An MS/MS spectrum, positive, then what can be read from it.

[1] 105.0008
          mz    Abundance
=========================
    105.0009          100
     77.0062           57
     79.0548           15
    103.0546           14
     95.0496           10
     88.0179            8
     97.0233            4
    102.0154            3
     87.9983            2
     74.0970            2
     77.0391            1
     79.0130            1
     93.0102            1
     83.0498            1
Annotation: Composition C3H5O2S+; not identified further. Another ion of the same compound would help confirm this. Elutes at 211 s.

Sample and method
Organism or sample type: Streptomyces scabies
Instrument: Q Exactive
Medium: MYM
Extract: methanol
Genotype: wild type
Data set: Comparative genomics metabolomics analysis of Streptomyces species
